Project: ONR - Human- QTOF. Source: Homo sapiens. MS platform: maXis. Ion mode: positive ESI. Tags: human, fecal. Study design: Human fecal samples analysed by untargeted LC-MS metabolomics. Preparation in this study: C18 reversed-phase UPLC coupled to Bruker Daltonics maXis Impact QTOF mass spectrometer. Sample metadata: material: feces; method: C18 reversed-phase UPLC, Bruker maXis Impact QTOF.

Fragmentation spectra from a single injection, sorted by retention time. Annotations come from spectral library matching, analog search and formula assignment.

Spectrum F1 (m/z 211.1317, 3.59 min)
peak_list = {67.054: (134, "C5H7+"), 79.054: (303, "C6H7+"), 81.069: (327, "C6H9+"), 83.047: (122, "C5H7O+"), 91.052: (420, "C7H7+"), 93.070: (439, "C7H9+"), 95.046: 192, 95.087: 107, 105.068: (999, "C8H9+"), 106.074: 120, 107.085: (474, "C8H11+"), 109.063: (612, "C7H9O+"), 119.084: (108, "C9H11+ (loss of C3H8O3)"), 125.057: 132, 131.089: 113, 133.100: (821, "C10H13+ (loss of C2H6O3)"), 134.105: 159, 135.115: (444, "C10H15+ (loss of C2H4O3)"), 145.100: (118, "C11H13+ (loss of CH6O3)"), 147.113: 187, 151.113: 483, 167.068: (94, "C9H11O3+ (loss of C3H8)")}
Assignment: C12H19O3+; most likely C12H18O3 as [M+H]+. No structure assigned. (p = 0.74).
Structure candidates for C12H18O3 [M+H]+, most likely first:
  Jasmonic acid, CCC=CCC1C(=O)CCC1CC(=O)O, p=0.16
  something else, p=0.84

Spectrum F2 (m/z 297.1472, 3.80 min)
peak_list = {181.064: (98, "C13H9O+"), 183.079: (192, "C13H11O+"), 191.084: (197, "C15H11+"), 195.078: (170, "C14H11O+"), 199.073: (186, "C13H11O2+ (loss of C6H10O)"), 205.062: 111, 205.099: (120, "C16H13+ (loss of C3H8O3)"), 209.094: (194, "C15H13O+ (loss of C4H8O2)"), 211.074: (696, "C14H11O2+ (loss of C5H10O)"), 212.078: 136, 219.078: (415, "C16H11O+ (loss of C3H10O2)"), 220.085: 143, 223.074: (352, "C15H11O2+ (loss of C4H10O)"), 223.112: 149, 225.090: (127, "C15H13O2+ (loss of C4H8O)"), 233.095: (258, "C17H13O+ (loss of C2H8O2)"), 237.090: (999, "C16H13O2+ (loss of C3H8O)"), 238.095: 277, 250.098: 102, 251.105: (107, "C17H15O2+ (loss of C2H6O)"), 261.126: (294, "C19H17O+ (loss of 2 H2O)"), 279.137: (236, "C19H19O2+ (loss of H2O)")}
Assignment: Ion formula C19H21O3+; adduct and structure open. (p = 1.00)

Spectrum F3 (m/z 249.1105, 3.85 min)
peak_list = {116.060: 275, 128.060: 568, 129.068: (999, "C10H9+"), 131.084: (537, "C10H11+"), 141.068: (684, "C11H9+"), 142.075: 387, 144.055: 655, 145.062: (363, "C10H9O+"), 157.063: (645, "C11H9O+ (loss of C3H8O3)"), 158.070: 284, 159.079: (964, "C11H11O+ (loss of C3H6O3)"), 161.058: (306, "C10H9O2+ (loss of C4H8O2)"), 161.093: (274, "C11H13O+ (loss of C3H4O3)"), 170.071: 637, 171.043: (276, "C11H7O2+ (loss of C3H10O2)"), 171.079: (359, "C12H11O+ (loss of C2H6O3)"), 173.058: (270, "C11H9O2+ (loss of C3H8O2)"), 187.073: (528, "C12H11O2+ (loss of C2H6O2)"), 189.053: (292, "C11H9O3+ (loss of C3H8O)"), 203.069: (606, "C12H11O3+ (loss of C2H6O)"), 204.076: 678, 249.111: (502, "C14H17O4+ (precursor)")}
Assignment: Ion formula C14H17O4+; adduct and structure open. (p = 1.00)

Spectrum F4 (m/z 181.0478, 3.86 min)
peak_list = {65.036: 114, 77.037: (74, "C6H5+"), 81.033: (86, "C5H5O+"), 81.070: (68, "C6H9+ (loss of C3O4)"), 82.040: 316, 85.028: (141, "C4H5O2+ (loss of C5H4O2)"), 92.023: 88, 93.032: (82, "C6H5O+ (loss of C3H4O3)"), 95.012: (299, "C5H3O2+ (loss of C4H6O2)"), 95.047: (63, "C6H7O+ (loss of C3H2O3)"), 97.063: (54, "C6H9O+ (loss of C3O3)"), 105.067: 48, 108.019: 941, 109.026: 92, 110.035: 420, 123.006: 999, 124.012: 46, 125.060: (49, "C7H9O2+ (loss of C2O2)"), 137.021: (353, "C7H5O3+ (loss of C2H4O)"), 138.029: 513, 153.055: (150, "C8H9O3+ (loss of CO)"), 181.049: (341, "C9H9O4+ (precursor)")}
Assignment: Ion formula C9H9O4+; adduct and structure open. (p = 1.00)

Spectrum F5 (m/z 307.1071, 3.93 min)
peak_list = {123.042: 28, 142.064: 35, 146.059: (40, "C9H8NO+"), 167.059: 22, 188.069: 21, 233.106: 23, 261.101: (999, "C17H13N2O+ (loss of CH2O2)"), 262.105: 191, 263.111: 26, 307.107: (273, "C18H15N2O3+ (precursor)")}
Assignment: C18H15N2O3+; most likely C18H14N2O3 as [M+H]+. No structure assigned. (p = 0.93)

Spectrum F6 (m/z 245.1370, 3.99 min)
peak_list = {69.070: (112, "C5H9+"), 79.054: (313, "C6H7+"), 81.069: (393, "C6H9+"), 83.048: (130, "C5H7O+"), 83.085: (602, "C6H11+"), 85.064: (155, "C5H9O+"), 91.053: (173, "C7H7+"), 93.068: (115, "C7H9+"), 97.100: (999, "C7H13+"), 98.103: 115, 105.069: (82, "C8H9+"), 107.084: (594, "C8H11+"), 117.069: (116, "C9H9+"), 125.095: (906, "C8H13O+"), 126.098: 80, 135.079: (200, "C9H11O+"), 148.096: 114, 153.089: (139, "C9H13O2+ (loss of C3H8O3)"), 171.101: (334, "C9H15O3+ (loss of C3H6O2)"), 189.109: (133, "C9H17O4+ (loss of C3H4O)"), 227.126: (171, "C12H19O4+ (loss of H2O)"), 245.137: (152, "C12H21O5+ (precursor)")}
Assignment: Ion formula C12H21O5+; adduct and structure open. (p = 0.99)

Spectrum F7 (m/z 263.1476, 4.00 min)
peak_list = {79.052: (119, "C6H7+"), 81.070: (140, "C6H9+"), 83.047: (87, "C5H7O+"), 83.085: (427, "C6H11+"), 91.053: (70, "C7H7+"), 93.069: (53, "C7H9+"), 97.100: (839, "C7H13+"), 98.103: 52, 101.095: 48, 105.068: 43, 107.084: (419, "C8H11+"), 117.067: 41, 125.095: (999, "C8H13O+"), 126.097: 53, 135.079: (143, "C9H11O+"), 143.105: (56, "C8H15O2+"), 153.090: (73, "C9H13O2+"), 171.100: (322, "C9H15O3+ (loss of C3H8O3)"), 172.105: 36, 189.111: (201, "C9H17O4+ (loss of C3H6O2)"), 227.127: (303, "C12H19O4+ (loss of 2 H2O)"), 245.137: (116, "C12H21O5+ (loss of H2O)")}
Assignment: [M+H]+ of C12H22O6. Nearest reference: MG 9:1;O2; the fit is partial.

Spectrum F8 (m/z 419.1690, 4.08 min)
peak_list = {117.069: (68, "C9H9+"), 145.063: (298, "C10H9O+"), 159.079: (87, "C11H11O+"), 167.069: (454, "C9H11O3+"), 173.058: (999, "C11H9O2+"), 174.062: 99, 187.074: (81, "C12H11O2+"), 190.061: 339, 191.066: 70, 202.059: 63, 203.069: (137, "C12H11O3+"), 205.084: (809, "C12H13O3+"), 206.088: 91, 217.085: (667, "C13H13O3+"), 218.089: 118, 219.097: 56, 233.075: 306, 235.095: (103, "C13H15O4+"), 247.095: 73, 315.086: (211, "C17H15O6+"), 330.109: 158, 383.162: 207}
Assignment: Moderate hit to syringaresinol, COc1cc(C2OCC3C(c4cc(OC)c(O)c(OC)c4)OCC23)cc(OC)c1O; C22H26O8 as [M+H]+. The formula is firmer than the structure.

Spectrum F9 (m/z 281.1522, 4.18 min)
peak_list = {95.049: (98, "C6H7O+"), 98.975: 172, 105.069: (90, "C8H9+"), 107.048: (999, "C7H7O+"), 108.047: 81, 121.064: (73, "C8H9O+"), 123.078: (61, "C8H11O+"), 131.084: (64, "C10H11+"), 133.064: (300, "C9H9O+"), 135.078: (55, "C9H11O+"), 145.061: 62, 147.080: (225, "C10H11O+"), 158.993: 85, 161.096: (73, "C11H13O+"), 163.050: 104, 183.077: 65, 187.110: (79, "C13H15O+ (loss of C6H6O)"), 207.028: 65, 211.074: (81, "C14H11O2+ (loss of C5H10)"), 219.080: (78, "C16H11O+ (loss of C3H10O)"), 223.074: (73, "C15H11O2+ (loss of C4H10)"), 237.089: (105, "C16H13O2+ (loss of C3H8)")}
Assignment: Ion formula C19H21O2+; adduct and structure open. (p = 0.99).
Structure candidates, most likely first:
  4-[7-(4-hydroxyphenyl)hepta-1,6-dienyl]phenol, Oc1ccc(C=CCCCC=Cc2ccc(O)cc2)cc1 as [M+H]+, p=0.07
  1,7-bis(4-hydroxyphenyl)-(6E)-6-hepten-3-ol, Oc1ccc(C=CCCC(O)CCc2ccc(O)cc2)cc1 as [M+H-H2O]+, p=0.05
  something else, p=0.88

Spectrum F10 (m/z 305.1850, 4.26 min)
peak_list = {93.069: 33, 95.085: (77, "C7H11+"), 108.079: (119, "C7H10N+"), 110.096: 23, 110.975: 24, 120.080: (78, "C8H10N+"), 121.087: 83, 122.095: 32, 124.074: (193, "C7H10NO+"), 136.073: 23, 138.090: (207, "C8H12NO+"), 139.092: 23, 162.089: (81, "C10H12NO+"), 163.110: 22, 166.085: (139, "C9H12NO2+"), 167.092: 49, 168.100: 20, 180.101: (999, "C10H14NO2+"), 181.049: 150, 181.104: 68, 182.052: 34, 245.164: (186, "C15H21N2O+ (loss of C2H4O2)")}
Assignment: Ion formula C17H25N2O3+; adduct and structure open. (p = 0.98)

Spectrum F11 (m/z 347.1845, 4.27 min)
peak_list = {103.053: (77, "C8H7+"), 105.069: (85, "C8H9+"), 107.048: (90, "C7H7O+"), 122.036: 79, 131.047: (159, "C9H7O+"), 132.048: 61, 133.063: (105, "C9H9O+"), 135.079: (87, "C9H11O+"), 137.058: (999, "C8H9O2+"), 138.060: 99, 142.085: 154, 149.074: 103, 149.094: (62, "C10H13O+"), 151.074: (68, "C9H11O2+"), 163.074: (145, "C10H11O2+"), 181.051: 97, 183.054: 92, 309.084: 67, 327.168: 85, 331.171: 70, 333.168: (88, "C19H25O5+ (loss of CH2)"), 347.187: 70}
Assignment: C20H27O5+; most likely C20H26O5 as [M+H]+. No structure assigned. (p = 0.93).
Structure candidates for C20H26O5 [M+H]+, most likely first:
  COc1cc(CCC(O)CC(O)CCc2ccc(O)cc2)ccc1O, p=0.34
  COc1cc(CC(C)OC(C)Cc2ccc(O)c(OC)c2)ccc1O, p=0.11
  something else, p=0.55

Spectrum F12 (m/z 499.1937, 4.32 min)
peak_list = {125.058: (49, "C7H9O2+"), 151.038: (874, "C8H7O3+"), 152.041: 85, 153.053: (111, "C8H9O3+"), 154.061: 38, 169.048: (107, "C8H9O4+"), 185.080: (247, "C9H13O4+"), 186.083: 25, 295.080: (94, "C14H15O7+"), 313.093: 18, 497.269: 60, 499.194: (999, "C25H32NaO9+ (precursor)")}
Assignment: C25H32NaO9+; most likely C25H32O9 as [M+Na]+. No structure assigned. This ion alone may not settle the call. (p = 0.91)
